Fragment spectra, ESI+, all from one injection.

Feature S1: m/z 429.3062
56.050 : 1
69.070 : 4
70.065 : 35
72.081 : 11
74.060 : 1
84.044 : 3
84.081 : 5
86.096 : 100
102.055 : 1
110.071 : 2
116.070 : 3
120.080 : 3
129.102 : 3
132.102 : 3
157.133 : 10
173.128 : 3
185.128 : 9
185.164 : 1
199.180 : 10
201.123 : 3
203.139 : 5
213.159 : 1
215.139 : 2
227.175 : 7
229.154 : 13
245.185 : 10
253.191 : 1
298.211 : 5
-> C21H41N4O5+; most likely C21H40N4O5 as [M+H]+. No structure assigned. Class: Polypeptides. Confidence 0.98. Eluted at 142 s.
Peak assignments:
- 298.211: C15H28N3O3+
- 245.185: C12H25N2O3+
- 229.154: C11H21N2O3+
- 227.175: C12H23N2O2+
- 203.139: C9H19N2O3+
- 199.180: C11H23N2O+
- 185.128: C9H17N2O2+
- 157.133: C8H17N2O+
- 86.096: C5H12N+
- 84.081: C5H10N+
- 72.081: C4H10N+
- 70.065: C4H8N+

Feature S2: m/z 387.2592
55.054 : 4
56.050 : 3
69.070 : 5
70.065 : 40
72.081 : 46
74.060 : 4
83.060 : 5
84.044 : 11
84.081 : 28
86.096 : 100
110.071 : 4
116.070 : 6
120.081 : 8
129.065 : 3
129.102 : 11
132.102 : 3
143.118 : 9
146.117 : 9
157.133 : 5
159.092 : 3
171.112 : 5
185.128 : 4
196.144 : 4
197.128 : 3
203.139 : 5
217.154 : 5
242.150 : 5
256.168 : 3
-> C18H35N4O5+; most likely C18H34N4O5 as [M+H]+. No structure assigned. Confidence 0.96. Eluted at 142 s.
Peak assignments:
- 242.150: C11H20N3O3+
- 217.154: C10H21N2O3+
- 203.139: C9H19N2O3+
- 185.128: C9H17N2O2+
- 171.112: C8H15N2O2+
- 157.133: C8H17N2O+
- 146.117: C7H16NO2+
- 143.118: C7H15N2O+
- 129.102: C6H13N2O+
- 120.081: C8H10N+
- 116.070: C5H10NO2+
- 110.071: C5H8N3+
- 86.096: C5H12N+
- 84.081: C5H10N+
- 84.044: C4H6NO+
- 83.060: C4H7N2+
- 72.081: C4H10N+
- 70.065: C4H8N+
- 69.070: C5H9+
- 55.054: C4H7+

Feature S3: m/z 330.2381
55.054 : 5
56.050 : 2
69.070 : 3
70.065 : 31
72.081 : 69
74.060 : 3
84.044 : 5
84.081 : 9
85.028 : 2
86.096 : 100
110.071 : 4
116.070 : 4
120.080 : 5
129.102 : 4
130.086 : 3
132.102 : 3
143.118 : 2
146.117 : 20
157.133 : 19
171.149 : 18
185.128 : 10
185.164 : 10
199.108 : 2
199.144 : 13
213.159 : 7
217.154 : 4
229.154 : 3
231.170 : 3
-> C16H32N3O4+; most likely C16H31N3O4 as [M+H]+. No structure assigned. Class: Polypeptides. Confidence 0.99. Eluted at 143 s.
Peak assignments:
- 213.159: C11H21N2O2+
- 199.144: C10H19N2O2+
- 185.164: C10H21N2O+
- 185.128: C9H17N2O2+
- 171.149: C9H19N2O+
- 157.133: C8H17N2O+
- 146.117: C7H16NO2+
- 129.102: C6H13N2O+
- 120.080: C8H10N+
- 116.070: C5H10NO2+
- 110.071: C5H8N3+
- 86.096: C5H12N+
- 84.081: C5H10N+
- 84.044: C4H6NO+
- 72.081: C4H10N+
- 70.065: C4H8N+
- 55.054: C4H7+

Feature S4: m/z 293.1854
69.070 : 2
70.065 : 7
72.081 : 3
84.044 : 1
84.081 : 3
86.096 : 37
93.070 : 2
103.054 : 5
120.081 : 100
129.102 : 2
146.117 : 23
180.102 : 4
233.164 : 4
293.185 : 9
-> C16H25N2O3+; most likely C16H24N2O3 as [M+H]+. No structure assigned. Class: Carboxylic acids and derivatives. Confidence 1.00. Eluted at 143 s.
Peak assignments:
- 293.185: precursor
- 146.117: C7H16NO2+
- 120.081: C8H10N+
- 103.054: C8H7+
- 86.096: C5H12N+
- 70.065: C4H8N+
Possible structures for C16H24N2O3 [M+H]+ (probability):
- COC(=O)C(CC(C)C)NC(=O)C(N)Cc1ccccc1 (0.46)
- COC(=O)C(Cc1ccccc1)NC(=O)C(N)CC(C)C (0.07)
- CCC(C)C(NC(=O)C(N)Cc1ccccc1)C(=O)OC (in silico) (0.03)
- none of these (0.44)

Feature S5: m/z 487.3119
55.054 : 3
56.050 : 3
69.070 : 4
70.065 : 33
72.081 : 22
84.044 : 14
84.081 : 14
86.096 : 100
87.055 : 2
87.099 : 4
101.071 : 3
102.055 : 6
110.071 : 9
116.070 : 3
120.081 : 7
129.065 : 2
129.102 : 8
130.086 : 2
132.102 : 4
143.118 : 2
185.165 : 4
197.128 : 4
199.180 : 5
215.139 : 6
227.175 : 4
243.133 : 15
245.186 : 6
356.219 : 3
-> C23H43N4O7+; most likely C23H42N4O7 as [M+H]+. No structure assigned. Confidence 0.93. Eluted at 144 s.
Peak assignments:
- 245.186: C12H25N2O3+
- 243.133: C11H19N2O4+
- 215.139: C10H19N2O3+
- 199.180: C11H23N2O+
- 129.102: C6H13N2O+
- 120.081: C8H10N+
- 110.071: C5H8N3+
- 102.055: C4H8NO2+
- 86.096: C5H12N+
- 84.081: C5H10N+
- 84.044: C4H6NO+
- 72.081: C4H10N+
- 70.065: C4H8N+

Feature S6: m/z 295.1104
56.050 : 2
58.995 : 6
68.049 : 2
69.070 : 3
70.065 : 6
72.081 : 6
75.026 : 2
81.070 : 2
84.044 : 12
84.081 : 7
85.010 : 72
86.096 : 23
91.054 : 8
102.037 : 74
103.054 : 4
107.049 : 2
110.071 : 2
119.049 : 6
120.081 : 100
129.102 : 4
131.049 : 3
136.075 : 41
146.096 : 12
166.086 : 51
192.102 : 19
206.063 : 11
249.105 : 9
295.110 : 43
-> C14H19N2O3S+; most likely C14H18N2O3S as [M+H]+. No structure assigned. Class: Carboxylic acids and derivatives. Confidence 0.97. Eluted at 145 s.
Peak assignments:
- 295.110: precursor
- 249.105: C13H17N2OS+
- 206.063: C11H12NOS+
- 192.102: C11H14NO2+
- 166.086: C9H12NO2+
- 146.096: C10H12N+
- 136.075: C8H10NO+
- 129.102: C6H13N2O+
- 120.081: C8H10N+
- 119.049: C8H7O+
- 103.054: C8H7+
- 102.037: C4H8NS+
- 91.054: C7H7+
- 86.096: C5H12N+
- 85.010: C4H5S+
- 84.081: C5H10N+
- 84.044: C4H6NO+
- 72.081: C4H10N+
- 70.065: C4H8N+
- 58.995: C2H3S+

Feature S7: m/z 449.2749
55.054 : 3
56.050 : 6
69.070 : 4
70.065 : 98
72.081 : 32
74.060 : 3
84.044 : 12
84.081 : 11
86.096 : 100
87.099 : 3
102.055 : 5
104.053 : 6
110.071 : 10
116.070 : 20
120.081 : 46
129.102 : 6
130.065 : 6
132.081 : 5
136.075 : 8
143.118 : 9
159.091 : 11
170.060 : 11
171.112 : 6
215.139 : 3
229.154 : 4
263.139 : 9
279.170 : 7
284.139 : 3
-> Composition C23H37N4O5+; not identified further. This ion alone may not settle the call. Confidence 0.94. Eluted at 145 s.
Peak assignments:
- 279.170: C15H23N2O3+
- 263.139: C14H19N2O3+
- 171.112: C8H15N2O2+
- 170.060: C11H8NO+
- 159.091: C10H11N2+
- 143.118: C7H15N2O+
- 136.075: C8H10NO+
- 132.081: C9H10N+
- 130.065: C9H8N+
- 129.102: C6H13N2O+
- 120.081: C8H10N+
- 116.070: C5H10NO2+
- 110.071: C5H8N3+
- 102.055: C4H8NO2+
- 86.096: C5H12N+
- 84.081: C5H10N+
- 84.044: C4H6NO+
- 72.081: C4H10N+
- 70.065: C4H8N+
- 69.070: C5H9+
- 56.050: C3H6N+

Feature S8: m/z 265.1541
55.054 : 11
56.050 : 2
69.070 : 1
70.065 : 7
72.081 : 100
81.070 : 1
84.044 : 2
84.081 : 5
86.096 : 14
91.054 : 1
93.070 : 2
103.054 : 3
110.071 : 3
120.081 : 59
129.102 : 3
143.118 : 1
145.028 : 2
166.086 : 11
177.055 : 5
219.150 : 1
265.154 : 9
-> Tentative: Valylphenylalanine (C14H20N2O3, [M+H]+), CC(C)C(N)C(=O)NC(Cc1ccccc1)C(=O)O, or a close isomer. Belongs to Organic acids and derivatives / Carboxylic acids and derivatives. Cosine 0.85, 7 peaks. Eluted at 147 s.
Peak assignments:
- 265.154: precursor
- 166.086: C9H12NO2+
- 120.081: C8H10N+
- 86.096: C5H12N+
- 84.081: C5H10N+
- 72.081: C4H10N+
- 70.065: C4H8N+
- 56.050: C3H6N+
- 55.054: C4H7+

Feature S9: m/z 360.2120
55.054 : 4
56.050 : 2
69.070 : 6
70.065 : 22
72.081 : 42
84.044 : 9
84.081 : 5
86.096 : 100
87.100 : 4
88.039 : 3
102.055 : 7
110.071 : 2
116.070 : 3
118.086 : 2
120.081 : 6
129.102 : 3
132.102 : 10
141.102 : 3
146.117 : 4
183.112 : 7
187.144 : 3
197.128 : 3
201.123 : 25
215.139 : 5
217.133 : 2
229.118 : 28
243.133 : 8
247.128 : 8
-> Level 3: related to the [M+H]+ ion of Leu-Glu, CC(C)CC(N)C(=O)NC(CCC(=O)O)C(=O)O, with +C5H9NO (+99.0684 Da). That gives C16H29N3O6 ([M+H]+). Treat the relationship as a lead only. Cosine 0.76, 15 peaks. Eluted at 147 s.
Peak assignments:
- 247.128: C10H19N2O5+
- 243.133: C11H19N2O4+
- 229.118: C10H17N2O4+
- 215.139: C10H19N2O3+
- 201.123: C9H17N2O3+
- 183.112: C9H15N2O2+
- 129.102: C6H13N2O+
- 118.086: C5H12NO2+
- 116.070: C5H10NO2+
- 110.071: C5H8N3+
- 102.055: C4H8NO2+
- 86.096: C5H12N+
- 84.081: C5H10N+
- 84.044: C4H6NO+
- 72.081: C4H10N+
- 70.065: C4H8N+
- 69.070: C5H9+

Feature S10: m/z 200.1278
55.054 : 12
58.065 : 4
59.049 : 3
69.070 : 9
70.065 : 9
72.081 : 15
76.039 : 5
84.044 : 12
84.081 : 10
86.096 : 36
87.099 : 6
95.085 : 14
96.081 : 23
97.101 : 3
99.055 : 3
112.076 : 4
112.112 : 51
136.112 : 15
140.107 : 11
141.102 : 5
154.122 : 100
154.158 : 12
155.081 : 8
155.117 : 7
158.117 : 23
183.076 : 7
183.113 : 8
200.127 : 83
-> C10H18NO3+; most likely C10H17NO3 as [M+H]+. No structure assigned. Class: Carboxylic acids and derivatives. Confidence 0.77. Eluted at 148 s.
Peak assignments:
- 200.127: precursor
- 158.117: C8H16NO2+
- 154.122: C9H16NO+
- 140.107: C8H14NO+
- 136.112: C9H14N+
- 112.112: C7H14N+
- 112.076: C6H10NO+
- 96.081: C6H10N+
- 95.085: C7H11+
- 86.096: C5H12N+
- 84.081: C5H10N+
- 84.044: C4H6NO+
- 76.039: C2H6NO2+
- 72.081: C4H10N+
- 70.065: C4H8N+
- 69.070: C5H9+
- 55.054: C4H7+
Possible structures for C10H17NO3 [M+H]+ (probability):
- 3-methyl-2-[[(Z)-4-oxopent-2-en-2-yl]amino]butanoic acid, CC(=O)C=C(C)NC(C(=O)O)C(C)C (0.45)
- none of these (0.55)

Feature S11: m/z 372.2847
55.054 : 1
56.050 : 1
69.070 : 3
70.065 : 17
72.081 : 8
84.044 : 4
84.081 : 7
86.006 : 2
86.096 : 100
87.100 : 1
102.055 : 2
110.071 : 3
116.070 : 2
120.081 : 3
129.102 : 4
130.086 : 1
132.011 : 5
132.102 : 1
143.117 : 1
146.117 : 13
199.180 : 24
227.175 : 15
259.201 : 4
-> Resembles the [M+H]+ spectrum of isoleucylisoleucyllysine (CCC(C)C(N)C(=O)NC(C(=O)NC(CCCCN)C(=O)O)C(C)CC, m/z 373.2809); the precursor differs by +CH -N. Likely C19H37N3O4, observed as [M+H]+. The scaffold is a hypothesis. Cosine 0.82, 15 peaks. Eluted at 149 s.
Peak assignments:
- 259.201: C13H27N2O3+
- 227.175: C12H23N2O2+
- 199.180: C11H23N2O+
- 146.117: C7H16NO2+
- 130.086: C6H12NO2+
- 129.102: C6H13N2O+
- 120.081: C8H10N+
- 116.070: C5H10NO2+
- 110.071: C5H8N3+
- 102.055: C4H8NO2+
- 86.096: C5H12N+
- 84.081: C5H10N+
- 84.044: C4H6NO+
- 72.081: C4H10N+
- 70.065: C4H8N+
- 69.070: C5H9+

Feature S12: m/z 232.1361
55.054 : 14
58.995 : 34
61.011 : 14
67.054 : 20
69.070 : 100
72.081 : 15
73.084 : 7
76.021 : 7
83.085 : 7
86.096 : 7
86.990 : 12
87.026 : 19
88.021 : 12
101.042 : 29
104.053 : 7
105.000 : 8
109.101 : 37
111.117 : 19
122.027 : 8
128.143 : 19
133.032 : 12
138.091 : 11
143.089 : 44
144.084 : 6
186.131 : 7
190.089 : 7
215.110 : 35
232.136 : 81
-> C11H22NO2S+; most likely C11H21NO2S as [M+H]+. No structure assigned. Confidence 0.95. Eluted at 150 s.
Peak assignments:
- 232.136: precursor
- 215.110: C11H19O2S+
- 190.089: C8H16NO2S+
- 186.131: C10H20NS+
- 144.084: C7H14NS+
- 143.089: C8H15S+
- 138.091: C8H12NO+
- 133.032: C5H9O2S+
- 128.143: C8H18N+
- 122.027: C3H8NO2S+
- 111.117: C8H15+
- 109.101: C8H13+
- 105.000: C3H5O2S+
- 104.053: C4H10NS+
- 101.042: C5H9S+
- 88.021: C3H6NS+
- 87.026: C4H7S+
- 86.990: C3H3OS+
- 86.096: C5H12N+
- 83.085: C6H11+
- 76.021: C2H6NS+
- 72.081: C4H10N+
- 69.070: C5H9+
- 67.054: C5H7+
- 61.011: C2H5S+
- 58.995: C2H3S+
- 55.054: C4H7+
Possible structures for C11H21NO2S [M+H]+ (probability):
- 2-heptan-3-yl-1,3-thiazolidine-4-carboxylic acid, CCCCC(CC)C1NC(C(=O)O)CS1 (0.29)
- 2-heptyl-1,3-thiazolidine-4-carboxylic acid, CCCCCCCC1NC(C(=O)O)CS1 (0.18)
- CCCCCC(C)C1NC(C(=O)O)CS1 (in silico) (0.03)
- none of these (0.50)

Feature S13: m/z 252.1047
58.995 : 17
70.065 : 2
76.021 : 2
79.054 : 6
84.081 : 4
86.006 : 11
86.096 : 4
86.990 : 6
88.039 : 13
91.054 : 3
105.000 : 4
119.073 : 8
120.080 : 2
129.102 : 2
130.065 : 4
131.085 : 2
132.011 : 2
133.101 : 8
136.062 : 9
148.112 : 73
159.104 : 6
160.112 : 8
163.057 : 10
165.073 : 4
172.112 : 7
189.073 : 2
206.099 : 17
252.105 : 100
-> C13H18NO2S+; most likely C13H17NO2S as [M+H]+. No structure assigned. Class: Carboxylic acids and derivatives. Confidence 0.96. Eluted at 152 s.
Peak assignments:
- 252.105: precursor
- 206.099: C12H16NS+
- 172.112: C12H14N+
- 165.073: C10H13S+
- 163.057: C10H11S+
- 160.112: C11H14N+
- 148.112: C10H14N+
- 133.101: C10H13+
- 130.065: C9H8N+
- 119.073: C8H9N+•
- 105.000: C3H5O2S+
- 88.039: C3H6NO2+
- 86.990: C3H3OS+
- 86.096: C5H12N+
- 86.006: C3H4NS+
- 84.081: C5H10N+
- 79.054: C6H7+
- 58.995: C2H3S+
Possible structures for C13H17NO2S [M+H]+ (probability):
- CCCc1ccc(C2NC(C(=O)O)CS2)cc1 (in silico) (0.21)
- none of these (0.79)

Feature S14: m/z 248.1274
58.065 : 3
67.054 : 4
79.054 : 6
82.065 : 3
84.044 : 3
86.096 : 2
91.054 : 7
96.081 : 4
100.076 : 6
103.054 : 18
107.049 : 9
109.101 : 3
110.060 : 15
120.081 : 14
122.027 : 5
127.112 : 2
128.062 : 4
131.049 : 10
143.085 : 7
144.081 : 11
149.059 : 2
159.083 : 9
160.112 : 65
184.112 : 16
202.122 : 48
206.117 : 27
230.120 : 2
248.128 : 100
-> C14H18NO3+; most likely C14H17NO3 as [M+H]+. No structure assigned. Class: Carboxylic acids and derivatives. Confidence 0.97. Eluted at 155 s.
Peak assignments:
- 248.128: precursor
- 206.117: C12H16NO2+
- 202.122: C13H16NO+
- 184.112: C13H14N+
- 160.112: C11H14N+
- 144.081: C10H10N+
- 143.085: C11H11+
- 131.049: C9H7O+
- 120.081: C8H10N+
- 110.060: C6H8NO+
- 107.049: C7H7O+
- 103.054: C8H7+
- 100.076: C5H10NO+
- 96.081: C6H10N+
- 91.054: C7H7+
- 84.044: C4H6NO+
- 82.065: C5H8N+
- 79.054: C6H7+
- 67.054: C5H7+
- 58.065: C3H8N+
Possible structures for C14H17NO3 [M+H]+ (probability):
- 2-(4-oxopent-2-en-2-ylamino)-3-phenylpropanoic acid, CC(=O)C=C(C)NC(Cc1ccccc1)C(=O)O (0.44)
- none of these (0.56)

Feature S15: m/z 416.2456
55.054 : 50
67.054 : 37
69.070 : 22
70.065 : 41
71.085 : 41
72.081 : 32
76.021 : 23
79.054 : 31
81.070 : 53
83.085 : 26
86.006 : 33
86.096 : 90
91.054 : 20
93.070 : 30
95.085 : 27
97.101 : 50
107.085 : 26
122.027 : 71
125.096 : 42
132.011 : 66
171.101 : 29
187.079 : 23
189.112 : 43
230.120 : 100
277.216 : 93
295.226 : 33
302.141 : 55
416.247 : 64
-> C21H38NO5S+; most likely C21H37NO5S as [M+H]+. No structure assigned. Confidence 0.74. Eluted at 156 s.
Peak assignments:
- 416.247: precursor
- 302.141: C14H24NO4S+
- 295.226: C18H31O3+
- 277.216: C18H29O2+
- 230.120: C11H20NO2S+
- 189.112: C9H17O4+
- 187.079: C9H15O2S+
- 171.101: C9H15O3+
- 132.011: C4H6NO2S+
- 125.096: C8H13O+
- 122.027: C3H8NO2S+
- 107.085: C8H11+
- 97.101: C7H13+
- 95.085: C7H11+
- 93.070: C7H9+
- 91.054: C7H7+
- 86.096: C5H12N+
- 86.006: C3H4NS+
- 83.085: C6H11+
- 81.070: C6H9+
- 79.054: C6H7+
- 76.021: C2H6NS+
- 72.081: C4H10N+
- 71.085: C5H11+
- 70.065: C4H8N+
- 69.070: C5H9+
- 67.054: C5H7+
- 55.054: C4H7+

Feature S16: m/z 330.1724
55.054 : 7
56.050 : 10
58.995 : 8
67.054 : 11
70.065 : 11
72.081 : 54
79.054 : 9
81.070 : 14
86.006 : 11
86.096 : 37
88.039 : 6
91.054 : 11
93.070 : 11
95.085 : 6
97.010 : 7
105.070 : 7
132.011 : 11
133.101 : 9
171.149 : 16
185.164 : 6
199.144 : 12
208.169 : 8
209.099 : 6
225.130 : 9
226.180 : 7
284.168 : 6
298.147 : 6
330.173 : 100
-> Best ion formula, uncertain: C16H28NO4S+. Confidence 0.69. Eluted at 156 s.
Peak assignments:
- 330.173: precursor
- 298.147: C15H24NO3S+
- 284.168: C15H26NO2S+
- 226.180: C13H24NO2+
- 225.130: C13H21OS+
- 209.099: C12H17OS+
- 208.169: C13H22NO+
- 133.101: C10H13+
- 132.011: C4H6NO2S+
- 105.070: C8H9+
- 97.010: C5H5S+
- 95.085: C7H11+
- 93.070: C7H9+
- 91.054: C7H7+
- 88.039: C3H6NO2+
- 86.096: C5H12N+
- 86.006: C3H4NS+
- 81.070: C6H9+
- 79.054: C6H7+
- 72.081: C4H10N+
- 70.065: C4H8N+
- 67.054: C5H7+
- 58.995: C2H3S+
- 56.050: C3H6N+
- 55.054: C4H7+

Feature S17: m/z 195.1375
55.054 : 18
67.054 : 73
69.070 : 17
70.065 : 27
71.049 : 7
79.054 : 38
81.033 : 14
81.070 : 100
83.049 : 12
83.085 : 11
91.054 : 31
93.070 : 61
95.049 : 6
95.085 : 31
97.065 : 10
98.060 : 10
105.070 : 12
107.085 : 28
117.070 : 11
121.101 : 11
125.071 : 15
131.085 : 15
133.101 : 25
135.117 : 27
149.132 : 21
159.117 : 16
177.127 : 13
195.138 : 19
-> Formula only (level 4): ion C12H19O2+; adduct uncertain. Eluted at 156 s.
Peak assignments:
- 195.138: precursor
- 177.127: C12H17O+
- 159.117: C12H15+
- 149.132: C11H17+
- 135.117: C10H15+
- 133.101: C10H13+
- 131.085: C10H11+
- 121.101: C9H13+
- 117.070: C9H9+
- 107.085: C8H11+
- 105.070: C8H9+
- 97.065: C6H9O+
- 95.085: C7H11+
- 95.049: C6H7O+
- 93.070: C7H9+
- 91.054: C7H7+
- 83.085: C6H11+
- 83.049: C5H7O+
- 81.070: C6H9+
- 81.033: C5H5O+
- 79.054: C6H7+
- 71.049: C4H7O+
- 69.070: C5H9+
- 67.054: C5H7+
- 55.054: C4H7+

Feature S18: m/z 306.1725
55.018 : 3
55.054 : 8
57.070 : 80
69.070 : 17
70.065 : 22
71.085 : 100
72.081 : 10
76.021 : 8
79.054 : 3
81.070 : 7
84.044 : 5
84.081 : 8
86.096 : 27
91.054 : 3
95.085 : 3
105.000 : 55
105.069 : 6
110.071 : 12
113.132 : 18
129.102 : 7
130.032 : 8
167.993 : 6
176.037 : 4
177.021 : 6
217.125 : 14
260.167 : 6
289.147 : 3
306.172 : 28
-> C14H28NO4S+; most likely C14H27NO4S as [M+H]+. No structure assigned. Class: Carboxylic acids and derivatives. Confidence 0.95. Eluted at 157 s.
Peak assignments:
- 306.172: precursor
- 260.167: C13H26NO2S+
- 217.125: C11H21O2S+
- 177.021: C6H9O4S+
- 130.032: C5H8NOS+
- 113.132: C8H17+
- 105.069: C8H9+
- 105.000: C3H5O2S+
- 86.096: C5H12N+
- 84.081: C5H10N+
- 84.044: C4H6NO+
- 81.070: C6H9+
- 76.021: C2H6NS+
- 72.081: C4H10N+
- 71.085: C5H11+
- 70.065: C4H8N+
- 69.070: C5H9+
- 57.070: C4H9+
- 55.054: C4H7+
Possible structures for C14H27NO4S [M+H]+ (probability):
- CCCCC(CC)COC(=O)CCSCC(N)C(=O)O (in silico) (0.17)
- CC(C)CCCCCOC(=O)CCSCC(N)C(=O)O (in silico) (0.03)
- CCCCCCCCOC(=O)CCSCC(N)C(=O)O (in silico) (0.03)
- none of these (0.77)

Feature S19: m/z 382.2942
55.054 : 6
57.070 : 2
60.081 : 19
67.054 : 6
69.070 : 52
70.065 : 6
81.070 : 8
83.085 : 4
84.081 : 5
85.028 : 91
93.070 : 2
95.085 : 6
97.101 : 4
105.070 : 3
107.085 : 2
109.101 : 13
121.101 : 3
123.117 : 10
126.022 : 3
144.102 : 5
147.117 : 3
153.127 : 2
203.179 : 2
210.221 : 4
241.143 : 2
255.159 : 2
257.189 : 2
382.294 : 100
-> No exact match. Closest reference: CAR 18:2 ([M+H]+ 424.3421), shifted by -42.0470 (-C3H6). So [M+H]+ of C22H39NO4. Reads as C3H6 fewer (shorter chain). Treat the relationship as a lead only. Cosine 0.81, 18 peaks. Eluted at 164 s.
Peak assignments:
- 382.294: precursor
- 203.179: C15H23+
- 147.117: C11H15+
- 144.102: C7H14NO2+
- 123.117: C9H15+
- 121.101: C9H13+
- 109.101: C8H13+
- 105.070: C8H9+
- 97.101: C7H13+
- 95.085: C7H11+
- 85.028: C4H5O2+
- 83.085: C6H11+
- 81.070: C6H9+
- 69.070: C5H9+
- 67.054: C5H7+
- 60.081: C3H10N+
- 57.070: C4H9+
- 55.054: C4H7+

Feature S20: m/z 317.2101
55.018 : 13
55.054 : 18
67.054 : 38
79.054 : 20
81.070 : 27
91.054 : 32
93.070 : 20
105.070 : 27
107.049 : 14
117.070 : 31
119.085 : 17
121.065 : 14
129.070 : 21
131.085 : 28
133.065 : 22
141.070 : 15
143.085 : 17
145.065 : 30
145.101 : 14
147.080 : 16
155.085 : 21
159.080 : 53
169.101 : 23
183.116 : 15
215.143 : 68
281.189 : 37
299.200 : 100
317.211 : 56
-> Composition C20H29O3+; not identified further. Confidence 1.00. Eluted at 165 s.
Peak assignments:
- 317.211: precursor
- 299.200: C20H27O2+
- 281.189: C20H25O+
- 215.143: C15H19O+
- 183.116: C14H15+
- 169.101: C13H13+
- 159.080: C11H11O+
- 155.085: C12H11+
- 147.080: C10H11O+
- 145.101: C11H13+
- 145.065: C10H9O+
- 143.085: C11H11+
- 141.070: C11H9+
- 133.065: C9H9O+
- 131.085: C10H11+
- 129.070: C10H9+
- 121.065: C8H9O+
- 119.085: C9H11+
- 117.070: C9H9+
- 107.049: C7H7O+
- 105.070: C8H9+
- 93.070: C7H9+
- 91.054: C7H7+
- 81.070: C6H9+
- 79.054: C6H7+
- 67.054: C5H7+
- 55.054: C4H7+
- 55.018: C3H3O+
Possible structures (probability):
- 15-deoxy-PGJ2, CCCCCC=CC=C1C(=O)C=CC1CC=CCCCC(=O)O as [M+H]+ (0.30)
- delta-12-PGJ2 (LMFA03010020), CCCCCC(O)CC=C1C(=O)C=CC1CC=CCCCC(=O)O as [M+H-H2O]+ (0.11)
- 15-deoxy-Delta(12,14)-prostaglandin A2, CCCCCC=CC=C1C=CC(=O)C1CC=CCCCC(=O)O as [M+H]+ (0.09)
- none of these (0.50)

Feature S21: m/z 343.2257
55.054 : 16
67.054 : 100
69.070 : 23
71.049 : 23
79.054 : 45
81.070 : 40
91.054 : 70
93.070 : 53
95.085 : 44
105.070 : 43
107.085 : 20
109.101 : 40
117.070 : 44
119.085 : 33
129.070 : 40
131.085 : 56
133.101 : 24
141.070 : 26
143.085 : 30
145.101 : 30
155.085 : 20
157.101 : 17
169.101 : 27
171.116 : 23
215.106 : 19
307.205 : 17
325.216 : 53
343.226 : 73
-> The ion is best explained as C22H31O3+. Eluted at 166 s.
Peak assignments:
- 343.226: precursor
- 325.216: C22H29O2+
- 307.205: C22H27O+
- 215.106: C14H15O2+
- 171.116: C13H15+
- 169.101: C13H13+
- 157.101: C12H13+
- 155.085: C12H11+
- 145.101: C11H13+
- 143.085: C11H11+
- 141.070: C11H9+
- 133.101: C10H13+
- 131.085: C10H11+
- 129.070: C10H9+
- 119.085: C9H11+
- 117.070: C9H9+
- 109.101: C8H13+
- 107.085: C8H11+
- 105.070: C8H9+
- 95.085: C7H11+
- 93.070: C7H9+
- 91.054: C7H7+
- 81.070: C6H9+
- 79.054: C6H7+
- 71.049: C4H7O+
- 69.070: C5H9+
- 67.054: C5H7+
- 55.054: C4H7+

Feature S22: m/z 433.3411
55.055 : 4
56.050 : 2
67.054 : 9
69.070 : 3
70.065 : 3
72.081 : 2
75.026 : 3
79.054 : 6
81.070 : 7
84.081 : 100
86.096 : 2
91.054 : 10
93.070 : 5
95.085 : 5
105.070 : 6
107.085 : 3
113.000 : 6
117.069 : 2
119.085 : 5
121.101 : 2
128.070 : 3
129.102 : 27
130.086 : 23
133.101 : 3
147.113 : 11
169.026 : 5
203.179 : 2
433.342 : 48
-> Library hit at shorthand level: FA 20:4 amide of lysine | C26H44N2O3 | [M+H]+. Compound class: N-acyl amide. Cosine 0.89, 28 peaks. Eluted at 168 s.
Peak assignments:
- 433.342: precursor
- 203.179: C15H23+
- 147.113: C6H15N2O2+
- 133.101: C10H13+
- 130.086: C6H12NO2+
- 129.102: C6H13N2O+
- 128.070: C6H10NO2+
- 121.101: C9H13+
- 119.085: C9H11+
- 117.069: C9H9+
- 107.085: C8H11+
- 105.070: C8H9+
- 95.085: C7H11+
- 93.070: C7H9+
- 91.054: C7H7+
- 84.081: C5H10N+
- 81.070: C6H9+
- 79.054: C6H7+
- 69.070: C5H9+
- 67.054: C5H7+
- 56.050: C3H6N+
- 55.055: C4H7+

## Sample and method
Organism or sample type: Mus musculus
Acquired on: Q Exactive
Study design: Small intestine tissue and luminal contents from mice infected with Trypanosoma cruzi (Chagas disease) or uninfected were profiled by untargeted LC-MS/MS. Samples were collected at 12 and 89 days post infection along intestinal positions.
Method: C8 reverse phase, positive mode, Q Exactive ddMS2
Material: small intestine tissue
Time: 12 days post infection
Distance from anus: 50 cm
Treatment: Trypanosoma cruzi infection
Health: Chagas disease
Setting: duodenum
Data set: Mice GIMap Small-Intestine Positive
